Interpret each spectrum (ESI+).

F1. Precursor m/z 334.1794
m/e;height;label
70.0655;755;C4H8N+
72.0811;533;C4H10N+
84.0446;240;
84.0811;454;C5H10N+
86.0966;8853;C5H12N+
104.0531;772;C4H10NS+
110.0716;482;C5H8N3+
120.0810;756;C8H10N+
133.0321;508;C5H9O2S+
136.0759;275;
150.0586;1755;C5H12NO2S+
157.1338;10000;C8H17N2O+
158.1377;415;
185.1286;2153;C9H17N2O2+
188.0710;202;
Likely formula C14H27N3O4S ([M+H]+, ion C14H28N3O4S+). (p = 0.99). Observed at 1.9 min.
Chance of each structure for C14H27N3O4S [M+H]+: Ala-Ile-Met, CCC(C)C(NC(=O)C(C)N)C(=O)NC(CCSC)C(=O)O 0.30; Ala-Leu-Met, CSCCC(NC(=O)C(CC(C)C)NC(=O)C(C)N)C(=O)O 0.08; not listed 0.62

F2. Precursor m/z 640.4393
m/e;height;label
70.0655;9087;C4H8N+
72.0810;1731;C4H10N+
84.0810;1978;C5H10N+
86.0966;10000;C5H12N+
110.0714;1300;C5H8N3+
126.0552;883;C6H8NO2+
129.1023;2507;C6H13N2O+
141.1022;1378;C7H13N2O+
143.1180;3718;C7H15N2O+
147.1131;2219;C6H15N2O2+
169.0972;1514;C8H13N2O2+
171.1130;7227;C8H15N2O2+
199.1805;1121;C11H23N2O+
226.1553;1135;C11H20N3O2+
239.1754;1364;C13H23N2O2+
244.1657;7129;C11H22N3O3+
245.1133;4885;C10H17N2O5+
246.1164;851;
284.1967;4619;C14H26N3O3+
342.1665;6792;
343.1700;2253;
640.4394;2333;precursor
Likely formula C31H57N7O7 ([M+H]+, ion C31H58N7O7+). (p = 0.95). Observed at 2.6 min.

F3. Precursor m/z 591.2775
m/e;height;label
55.0548;539;C4H7+
70.0655;4614;C4H8N+
72.0811;10000;C4H10N+
86.0966;1665;C5H12N+
110.0713;673;C5H8N3+
120.0808;876;C8H10N+
125.0710;491;C6H9N2O+
169.1338;1119;C9H17N2O+
185.0923;3223;C8H13N2O3+
196.0606;1271;C9H10NO4+
197.1285;523;C10H17N2O2+
200.0709;485;C12H10NO2+
213.0872;2998;C9H13N2O4+
214.1185;423;C9H16N3O3+
221.0925;463;C11H13N2O3+
246.0754;699;C13H12NO4+
263.1022;877;C13H15N2O4+
280.1295;1194;C13H18N3O4+
294.1445;941;C14H20N3O4+
312.1550;1788;C14H22N3O5+
426.2007;465;
427.1821;553;C18H27N4O8+
Likely formula C27H38N6O9 ([M+H]+, ion C27H39N6O9+). (p = 0.95). Observed at 2.8 min.
Chance of each structure for C27H38N6O9 [M+H]+: CC(C)C(NC(=O)C1CCCN1C(=O)C(N)CC(=O)O)C(=O)NC(CC(N)=O)C(=O)NC(Cc1ccccc1)C(=O)O (in silico) 0.21; not listed 0.79

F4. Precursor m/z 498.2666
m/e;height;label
60.0560;629;
70.0655;8091;C4H8N+
72.0810;971;C4H10N+
84.0447;779;C4H6NO+
84.0808;737;C5H10N+
86.0966;1787;C5H12N+
98.0600;753;C5H8NO+
110.0714;2172;C5H8N3+
112.0873;908;C5H10N3+
116.0707;1053;C5H10NO2+
120.0807;770;C8H10N+
126.0551;1003;C6H8NO2+
158.0927;916;C6H12N3O2+
175.1191;5225;C6H15N4O2+
199.1076;1201;C9H15N2O3+
227.1024;1301;C10H15N2O4+
244.1296;656;
341.1819;686;C15H25N4O5+
342.1654;734;C15H24N3O6+
384.1892;698;C16H26N5O6+
438.2368;629;C20H32N5O6+
498.2668;10000;precursor
Likely formula C21H35N7O7 ([M+H]+, ion C21H36N7O7+). Likely class: Polypeptides. (p = 0.91). Observed at 2.3 min.

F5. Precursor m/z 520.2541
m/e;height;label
70.0655;3181;C4H8N+
72.0811;1770;C4H10N+
75.0555;2219;C2H7N2O+
84.0446;2491;C4H6NO+
84.0810;4983;C5H10N+
86.0966;4021;C5H12N+
101.0712;2400;C4H9N2O+
113.0711;10000;C5H9N2O+
129.0659;1484;C5H9N2O2+
129.1023;7812;C6H13N2O+
130.0864;3440;C6H12NO2+
147.1130;4434;C6H15N2O2+
161.0745;5469;C6H13N2OS+
169.0611;1593;C7H9N2O3+
186.0878;1887;C7H12N3O3+
189.0694;6382;
246.0901;1169;
257.1605;1262;C11H21N4O3+
258.1447;2419;C11H20N3O4+
263.1176;2148;
332.1927;2551;C13H26N5O5+
520.2548;9121;precursor
Likely formula C20H37N7O7S ([M+H]+, ion C20H38N7O7S+). Likely class: Polypeptides. (p = 0.99). Observed at 2.3 min.
Chance of each structure for C20H37N7O7S [M+H]+: CSCCC(NC(=O)CN)C(=O)NCC(=O)NC(CCC(N)=O)C(=O)NC(CCCCN)C(=O)O (in silico) 0.21; not listed 0.79

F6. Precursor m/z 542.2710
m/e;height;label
70.0654;2413;C4H8N+
86.0965;10000;C5H12N+
120.0807;1410;C8H10N+
166.0862;1704;C9H12NO2+
169.1337;1532;C9H17N2O+
187.1442;3716;C9H19N2O2+
200.0917;2102;C9H14NO4+
218.1025;1893;C9H16NO5+
221.1286;3032;C12H17N2O2+
249.1232;1548;C13H17N2O3+
251.1389;1841;C13H19N2O3+
261.1232;1429;C14H17N2O3+
265.1546;6460;C14H21N2O3+
269.1494;1484;C13H21N2O4+
279.1344;2725;C14H19N2O4+
279.1706;4219;C15H23N2O3+
293.1494;3333;C15H21N2O4+
295.1650;4688;C15H23N2O4+
313.1754;2372;C15H25N2O5+
323.1603;2097;C16H23N2O5+
331.1862;1797;C15H27N2O6+
458.2288;3252;C24H32N3O6+
Likely formula C25H39N3O10 ([M+H]+, ion C25H40N3O10+). (p = 0.94). Observed at 2.7 min.
Chance of each structure for C25H39N3O10 [M+H]+: CC(C)CC(NC(=O)C(NCC(=O)C(O)C(O)C(O)CO)C(C)O)C(=O)NC(Cc1ccccc1)C(=O)O (in silico) 0.16; CCC(C)C(NC(=O)C(NCC(=O)C(O)C(O)C(O)CO)C(C)O)C(=O)NC(Cc1ccccc1)C(=O)O (in silico) 0.03; not listed 0.81

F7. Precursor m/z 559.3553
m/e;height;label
60.0560;779;
70.0655;4873;C4H8N+
72.0811;2178;C4H10N+
84.0448;1141;C4H6NO+
84.0810;1215;C5H10N+
86.0966;6479;C5H12N+
102.0551;751;C4H8NO2+
112.0871;1504;C5H10N3+
115.0867;795;C5H11N2O+
129.0658;991;C5H9N2O2+
129.1021;1335;C6H13N2O+
147.1131;973;C6H15N2O2+
154.0978;700;C7H12N3O+
155.0815;2363;C7H11N2O2+
157.1086;1140;C6H13N4O+
169.1086;2656;C7H13N4O+
197.1037;3738;C8H13N4O2+
282.1924;818;
310.1875;958;
412.3032;784;
458.3085;765;C20H40N7O5+
559.3572;10000;precursor
Likely formula C24H46N8O7 ([M+H]+, ion C24H47N8O7+). (p = 0.97). Observed at 2.1 min.
Chance of each structure for C24H46N8O7 [M+H]+: CC(C)CC(NC(=O)CNC(=O)C(N)CCCNC(=N)N)C(=O)NC(CC(C)C)C(=O)NC(C(=O)O)C(C)O (in silico) 0.06; CCC(C)C(NC(=O)CNC(=O)C(N)CCCNC(=N)N)C(=O)NC(C(=O)NC(C(=O)O)C(C)O)C(C)CC (in silico) 0.04; not listed 0.90

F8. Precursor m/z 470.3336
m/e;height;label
70.0655;4292;C4H8N+
72.0811;498;C4H10N+
84.0445;214;
84.0809;2207;C5H10N+
86.0966;4519;C5H12N+
101.1074;607;C5H13N2+
110.0712;315;
116.0706;245;
120.0809;373;
129.1023;2842;C6H13N2O+
130.0864;939;C6H12NO2+
136.0758;850;C8H10NO+
147.1129;2388;C6H15N2O2+
199.1805;1284;C11H23N2O+
207.1123;259;
209.1286;392;
226.1552;1708;C11H20N3O2+
227.1397;251;
227.1758;344;
244.1657;10000;C11H22N3O3+
245.1687;421;
470.3343;2793;precursor
Ion formula C23H44N5O5+; adduct and structure open. Likely class: Polypeptides. (p = 1.00). Observed at 2.5 min.

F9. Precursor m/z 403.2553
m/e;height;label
70.0655;473;C4H8N+
72.0811;1627;C4H10N+
74.0604;208;
75.0556;523;C2H7N2O+
84.0810;318;
86.0965;10000;C5H12N+
87.0998;292;
110.0713;334;
120.0660;287;
120.0808;724;C8H10N+
129.1022;331;
143.1180;3469;C7H15N2O+
171.1129;1644;C8H15N2O2+
173.1287;230;
215.1393;1066;C10H19N2O3+
233.1497;1479;C10H21N2O4+
239.1757;225;
284.1967;360;
385.2453;304;
Likely formula C18H34N4O6 ([M+H]+, ion C18H35N4O6+). Likely class: Polypeptides. (p = 0.99). Observed at 2.4 min.

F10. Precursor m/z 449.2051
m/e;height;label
56.0501;1494;C3H6N+
58.0556;588;
70.0655;3450;C4H8N+
72.0811;4338;C4H10N+
84.0445;832;C4H6NO+
84.0812;1083;C5H10N+
86.0966;6689;C5H12N+
104.0531;10000;C4H10NS+
110.0712;1447;C5H8N3+
113.0703;1257;C5H9N2O+
120.0805;815;C8H10N+
148.0610;3003;C5H10NO4+
161.0744;959;C6H13N2OS+
169.1337;707;C9H17N2O+
171.1119;834;
189.0703;1359;
279.1011;942;C10H19N2O5S+
Likely formula C18H32N4O7S ([M+H]+, ion C18H33N4O7S+). Likely class: Polypeptides. (p = 0.99). Observed at 1.8 min.
Chance of each structure for C18H32N4O7S [M+H]+: CSCCC(NC(=O)CNC(=O)C(N)CC(C)C)C(=O)NC(CCC(=O)O)C(=O)O (in silico) 0.16; CCC(C)C(N)C(=O)NCC(=O)NC(CCSC)C(=O)NC(CCC(=O)O)C(=O)O (in silico) 0.04; not listed 0.80

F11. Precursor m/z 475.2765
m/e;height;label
70.0655;992;C4H8N+
72.0812;1689;C4H10N+
74.0604;1703;C3H8NO+
84.0447;1177;C4H6NO+
84.0809;792;C5H10N+
86.0966;10000;C5H12N+
87.1002;312;
102.0550;389;
120.0811;1085;C8H10N+
129.1027;302;
130.0500;845;C5H8NO3+
147.1126;303;
148.0606;2441;C5H10NO4+
187.1443;321;
199.1808;2426;C11H23N2O+
215.1398;1005;C10H19N2O3+
227.1761;1615;C12H23N2O2+
231.0982;1500;C9H15N2O5+
249.1084;5190;C9H17N2O6+
328.2238;356;
344.1845;635;
475.2720;291;precursor
Likely formula C21H38N4O8 ([M+H]+, ion C21H39N4O8+). (p = 1.00). Observed at 1.9 min.
Chance of each structure for C21H38N4O8 [M+H]+: CCC(C)C(N)C(=O)NC(CC(C)C)C(=O)NC(C(=O)NC(CCC(=O)O)C(=O)O)C(C)O 0.14; CCC(C)C(N)C(=O)NC(C(=O)NC(C(=O)NC(CCC(=O)O)C(=O)O)C(C)O)C(C)CC (in silico) 0.08; CCC(C)C(NC(=O)C(N)CC(C)C)C(=O)NC(C(=O)NC(CCC(=O)O)C(=O)O)C(C)O (in silico) 0.03; not listed 0.75

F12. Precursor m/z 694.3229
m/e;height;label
56.0500;602;C3H6N+
70.0655;5483;C4H8N+
72.0811;1382;C4H10N+
84.0810;262;
86.0966;882;C5H12N+
104.0529;3552;C4H10NS+
127.0867;1017;C6H11N2O+
136.0759;823;C8H10NO+
141.1023;5283;C7H13N2O+
169.0973;10000;C8H13N2O2+
170.1009;412;
175.0902;938;C7H15N2OS+
182.0813;1092;
186.1238;2703;C8H16N3O2+
203.0845;632;C8H15N2O2S+
214.1190;1074;C9H16N3O3+
300.1374;2188;
311.1713;296;
313.1214;2295;
384.1602;208;
481.2120;3691;
482.2172;378;
Likely formula C31H47N7O9S ([M+H]+, ion C31H48N7O9S+). (p = 0.93). Observed at 2.7 min.

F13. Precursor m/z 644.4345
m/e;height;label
70.0655;1282;C4H8N+
72.0811;871;C4H10N+
84.0446;471;C4H6NO+
84.0810;1339;C5H10N+
86.0966;10000;C5H12N+
101.0710;442;C4H9N2O+
110.0713;354;
129.1023;1853;C6H13N2O+
130.0864;1376;C6H12NO2+
143.1180;3525;C7H15N2O+
147.1129;2280;C6H15N2O2+
171.1129;2104;C8H15N2O2+
187.1443;1632;C9H19N2O2+
197.1287;1080;C10H17N2O2+
215.1392;1362;C10H19N2O3+
239.1754;492;C13H23N2O2+
260.1967;998;C12H26N3O3+
284.1969;748;C14H26N3O3+
361.2450;772;C16H33N4O5+
367.2349;1046;C18H31N4O4+
385.2452;826;C18H33N4O5+
644.4354;2349;precursor
Likely formula C30H57N7O8 ([M+H]+, ion C30H58N7O8+). (p = 0.97). Observed at 2.9 min.

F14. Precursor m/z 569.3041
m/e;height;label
60.0560;710;
70.0655;10000;C4H8N+
86.0965;499;C5H12N+
98.0601;505;C5H8NO+
112.0868;723;C5H10N3+
116.0706;952;C5H10NO2+
126.0551;501;C6H8NO2+
141.1023;5098;C7H13N2O+
158.0927;656;C6H12N3O2+
169.0972;2440;C8H13N2O2+
175.1192;5161;C6H15N4O2+
195.1132;471;C10H15N2O2+
199.1078;541;C9H15N2O3+
227.1026;983;C10H15N2O4+
244.1297;443;
248.1391;580;C13H18N3O2+
341.1839;546;
357.2506;412;
384.1881;599;C16H26N5O6+
401.2150;550;C16H29N6O6+
481.2448;388;
569.3049;8706;precursor
Likely formula C24H40N8O8 ([M+H]+, ion C24H41N8O8+). Likely class: Polypeptides. (p = 0.94). Observed at 2.3 min.
Chance of each structure for C24H40N8O8 [M+H]+: CC(N)C(=O)N1CCCC1C(=O)N1CCCC1C(=O)NC(CCC(=O)O)C(=O)NC(CCCNC(=N)N)C(=O)O (in silico) 0.17; not listed 0.83

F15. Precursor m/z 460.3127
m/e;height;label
70.0655;2983;C4H8N+
72.0811;3918;C4H10N+
74.0604;1014;C3H8NO+
84.0446;1167;C4H6NO+
84.0810;3022;C5H10N+
86.0966;10000;C5H12N+
87.0554;368;
101.0710;996;C4H9N2O+
102.0549;367;
110.0714;1326;C5H8N3+
127.0501;368;
129.1022;3496;C6H13N2O+
130.0866;1409;C6H12NO2+
136.0757;661;C8H10NO+
147.1131;1698;C6H15N2O2+
175.1193;588;C6H15N4O2+
187.1443;726;C9H19N2O2+
199.1812;573;C11H23N2O+
201.1226;620;C9H17N2O3+
215.1396;629;C10H19N2O3+
234.1454;1174;C9H20N3O4+
243.1346;600;C11H19N2O4+
Ion formula C21H42N5O6+; adduct and structure open. Likely class: Polypeptides. (p = 0.94). Observed at 2.1 min.

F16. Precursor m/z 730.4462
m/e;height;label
72.0811;6929;C4H10N+
76.1081;320;
84.0811;1570;C5H10N+
86.0966;5400;C5H12N+
87.0555;397;
109.1283;330;
129.1022;2120;C6H13N2O+
130.0866;409;C6H12NO2+
144.0770;1544;C5H10N3O2+
147.1129;1917;C6H15N2O2+
148.1701;371;
172.0717;6812;C6H10N3O3+
212.1029;1550;C9H14N3O3+
216.1343;433;C9H18N3O3+
234.1451;2485;C9H20N3O4+
243.1443;738;
271.1401;10000;
347.2312;1407;C16H27N8O+
384.2260;383;
460.3132;401;
652.9415;357;
730.4420;2102;precursor
Likely formula C32H59N9O10 ([M+H]+, ion C32H60N9O10+). Likely class: Carboxylic acids and derivatives. (p = 0.90). Observed at 2.1 min.

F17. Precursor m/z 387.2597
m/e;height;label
70.0655;2018;C4H8N+
72.0811;10000;C4H10N+
74.0603;534;C3H8NO+
84.0446;824;C4H6NO+
84.0809;1621;C5H10N+
86.0966;5088;C5H12N+
87.0999;426;
101.0707;454;C4H9N2O+
102.0549;510;C4H8NO2+
110.0716;629;C5H8N3+
129.1022;1444;C6H13N2O+
130.0863;486;C6H12NO2+
143.1180;4053;C7H15N2O+
147.1129;775;C6H15N2O2+
171.1129;3928;C8H15N2O2+
171.1502;463;C9H19N2O+
175.1193;872;C6H15N4O2+
187.1441;664;C9H19N2O2+
217.1549;3162;C10H21N2O3+
225.1592;451;C12H21N2O2+
244.1659;543;C11H22N3O3+
270.1809;680;C13H24N3O3+
Likely formula C18H34N4O5 ([M+H]+, ion C18H35N4O5+). Likely class: Polypeptides. (p = 0.96). Observed at 2.2 min.

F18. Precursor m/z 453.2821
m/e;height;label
70.0654;1138;C4H8N+
72.0811;1726;C4H10N+
84.0445;391;
84.0809;1207;C5H10N+
86.0965;2966;C5H12N+
110.0714;9009;C5H8N3+
120.0809;713;C8H10N+
129.1023;802;C6H13N2O+
136.0869;1436;C7H10N3+
138.0664;565;C6H8N3O+
157.1338;768;C8H17N2O+
164.0817;731;C8H10N3O+
166.0611;382;
181.1086;4666;C8H13N4O+
185.1287;451;C9H17N2O2+
187.1445;499;C9H19N2O2+
209.1035;10000;C9H13N4O2+
210.1067;465;
304.1768;2781;C15H22N5O2+
322.1870;1489;C15H24N5O3+
435.2741;548;
453.2835;1554;precursor
Likely formula C21H36N6O5 ([M+H]+, ion C21H37N6O5+). Likely class: Polypeptides. (p = 0.91). Observed at 2.2 min.

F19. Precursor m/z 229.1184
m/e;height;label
69.0703;316;
70.0654;755;C4H8N+
72.0811;483;C4H10N+
86.0965;10000;C5H12N+
87.0999;283;
88.0394;764;C3H6NO2+
129.1021;236;
138.0916;304;
141.1022;800;C7H13N2O+
155.1181;206;
156.1021;958;C8H14NO2+
183.0920;348;
183.1131;1182;C9H15N2O2+
201.1235;2170;C9H17N2O3+
Ion formula C10H17N2O4+; adduct and structure open. Likely class: Carboxylic acids and derivatives. (p = 1.00). Observed at 2.2 min.
Chance of each structure: CC(C)CC1NC(=O)C(CC(=O)O)NC1=O as [M+H]+ 0.07; Asp-Ile, CCC(C)C(NC(=O)C(N)CC(=O)O)C(=O)O as [M+H-H2O]+ 0.05; aspartylleucine, CC(C)CC(NC(=O)C(N)CC(=O)O)C(=O)O as [M+H-H2O]+ 0.04; not listed 0.84

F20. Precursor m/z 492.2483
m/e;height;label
70.0655;8296;C4H8N+
72.0811;5322;C4H10N+
74.0603;7280;C3H8NO+
84.0447;3325;C4H6NO+
84.0811;2510;C5H10N+
86.0965;9004;C5H12N+
101.0710;1682;C4H9N2O+
102.0551;1015;C4H8NO2+
104.0530;1217;C4H10NS+
110.0715;2457;C5H8N3+
119.0817;7593;C4H11N2O2+
129.1023;1356;C6H13N2O+
136.0761;1105;C8H10NO+
150.0586;1257;C5H12NO2S+
185.0924;1100;C8H13N2O3+
195.0756;2144;
212.1033;629;C9H14N3O3+
230.1138;10000;C9H16N3O4+
242.1507;955;C11H20N3O3+
263.1429;1860;
279.1349;1158;C14H19N2O4+
343.1982;637;C15H27N4O5+
Likely formula C20H37N5O7S ([M+H]+, ion C20H38N5O7S+). (p = 0.99). Observed at 2.2 min.
Chance of each structure for C20H37N5O7S [M+H]+: CSCCC(NC(=O)C(CC(C)C)NC(=O)C(CCC(N)=O)NC(=O)C(N)C(C)O)C(=O)O (in silico) 0.11; CCC(C)C(NC(=O)C(CCC(N)=O)NC(=O)C(N)C(C)O)C(=O)NC(CCSC)C(=O)O (in silico) 0.07; not listed 0.82

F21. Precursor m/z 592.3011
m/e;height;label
55.0548;617;C4H7+
60.0449;615;C2H6NO+
70.0655;1067;C4H8N+
72.0811;5435;C4H10N+
74.0605;515;C3H8NO+
84.0446;763;C4H6NO+
84.0809;897;C5H10N+
86.0966;10000;C5H12N+
102.0549;798;C4H8NO2+
110.0715;572;C5H8N3+
129.1024;1177;C6H13N2O+
150.0585;1375;C5H12NO2S+
154.0499;558;C7H8NO3+
159.1131;529;C7H15N2O2+
171.0763;581;C7H11N2O3+
189.0871;2267;C7H13N2O4+
199.1806;2576;C11H23N2O+
201.1231;723;C9H17N2O3+
217.0822;3430;C8H13N2O5+
227.1757;1471;C12H23N2O2+
261.0902;872;
366.1331;762;C13H24N3O7S+
Likely formula C25H45N5O9S ([M+H]+, ion C25H46N5O9S+). Likely class: Polypeptides. (p = 0.97). Observed at 2.7 min.

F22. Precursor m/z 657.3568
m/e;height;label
70.0655;10000;C4H8N+
72.0811;816;C4H10N+
84.0809;2681;C5H10N+
86.0965;2991;C5H12N+
110.0714;1161;C5H8N3+
129.1024;2251;C6H13N2O+
130.0866;765;C6H12NO2+
147.1128;1138;C6H15N2O2+
186.1235;692;C8H16N3O2+
197.1286;544;C10H17N2O2+
199.1078;4880;C9H15N2O3+
204.1346;3076;C8H18N3O3+
227.1029;7036;C10H15N2O4+
256.1293;649;C11H18N3O4+
283.1396;901;
301.1508;1683;
318.1774;2323;C12H24N5O5+
340.1866;986;C16H26N3O5+
414.2365;483;
431.2610;1233;
454.2286;605;
657.3574;3687;precursor
Likely formula C28H48N8O10 ([M+H]+, ion C28H49N8O10+). Likely class: Polypeptides. (p = 0.99). Observed at 2.5 min.
Chance of each structure for C28H48N8O10 [M+H]+: CCC(C)C(NC(=O)C(CCC(=O)O)NC(=O)C1CCCN1)C(=O)NC(CC(N)=O)C(=O)NCC(=O)NC(CCCCN)C(=O)O (in silico) 0.05; CC(C)CC(NC(=O)C(CCC(=O)O)NC(=O)C1CCCN1)C(=O)NC(CC(N)=O)C(=O)NCC(=O)NC(CCCCN)C(=O)O (in silico) 0.05; not listed 0.90

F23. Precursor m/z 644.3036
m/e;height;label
70.0655;1235;C4H8N+
84.0809;416;C5H10N+
86.0965;1948;C5H12N+
101.0708;331;
102.0552;328;
110.0714;10000;C5H8N3+
116.0707;1214;C5H10NO2+
129.1026;243;
136.0759;1180;C8H10NO+
138.0664;1043;C6H8N3O+
155.0816;302;
178.1340;2168;C10H16N3+
206.1287;343;
223.1555;5459;C11H19N4O+
224.1583;349;
231.0988;759;
251.1504;6743;C12H19N4O2+
252.1538;333;
396.2028;1736;
414.2149;475;C21H28N5O4+
529.2416;1323;
644.3073;272;precursor
Likely formula C30H41N7O9 ([M+H]+, ion C30H42N7O9+). (p = 1.00). Observed at 2.1 min.
Chance of each structure for C30H41N7O9 [M+H]+: CC(C)CC(NC(=O)C(N)Cc1cnc[nH]1)C(=O)NC(Cc1ccc(O)cc1)C(=O)NC(CC(=O)O)C(=O)N1CCCC1C(=O)O (in silico) 0.07; CCC(C)C(NC(=O)C(N)Cc1cnc[nH]1)C(=O)NC(Cc1ccc(O)cc1)C(=O)NC(CC(=O)O)C(=O)N1CCCC1C(=O)O (in silico) 0.05; not listed 0.88

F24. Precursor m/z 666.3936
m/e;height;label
70.0655;1450;C4H8N+
72.0812;1523;C4H10N+
84.0810;745;C5H10N+
86.0965;3010;C5H12N+
110.0714;9194;C5H8N3+
120.0809;869;C8H10N+
129.1025;958;C6H13N2O+
130.0498;983;C5H8NO3+
136.0759;402;C8H10NO+
138.0665;1124;C6H8N3O+
147.0764;3530;C5H11N2O3+
164.1181;3130;C9H14N3+
192.1135;999;C10H14N3O+
209.1399;10000;C10H17N4O+
237.1345;6187;
260.1613;907;
332.2078;3318;
350.2194;997;C17H28N5O3+
407.2421;750;
430.2664;1238;
520.3269;1132;
666.3951;1765;precursor
Likely formula C30H51N9O8 ([M+H]+, ion C30H52N9O8+). (p = 0.95). Observed at 2.4 min.

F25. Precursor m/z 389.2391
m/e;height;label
56.0500;960;C3H6N+
70.0654;4021;C4H8N+
72.0811;7710;C4H10N+
84.0445;3093;C4H6NO+
84.0810;6250;C5H10N+
86.0967;10000;C5H12N+
102.0550;1315;C4H8NO2+
110.0709;1838;C5H8N3+
120.0807;2295;C8H10N+
129.1025;5112;C6H13N2O+
130.0863;5122;C6H12NO2+
136.0761;2072;C8H10NO+
147.1126;7041;C6H15N2O2+
173.1286;3210;C8H17N2O2+
175.1193;1030;C6H15N4O2+
197.1282;1064;C10H17N2O2+
201.1244;969;C9H17N2O3+
204.1346;717;C8H18N3O3+
215.1393;3298;C10H19N2O3+
258.1472;701;
371.2266;2335;
389.2410;2693;precursor
Likely formula C17H32N4O6 ([M+H]+, ion C17H33N4O6+). Likely class: Polypeptides. (p = 0.94). Observed at 1.9 min.

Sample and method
Organism: Mus musculus
Instrument: Q Exactive
Study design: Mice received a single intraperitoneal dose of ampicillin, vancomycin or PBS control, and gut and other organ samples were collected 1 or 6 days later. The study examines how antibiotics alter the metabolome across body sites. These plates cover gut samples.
Extract: methanol-water (1:1)
Method: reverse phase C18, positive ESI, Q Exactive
Study: ABX 3D Mouse Plates 1-16
Tags: 3DMouse
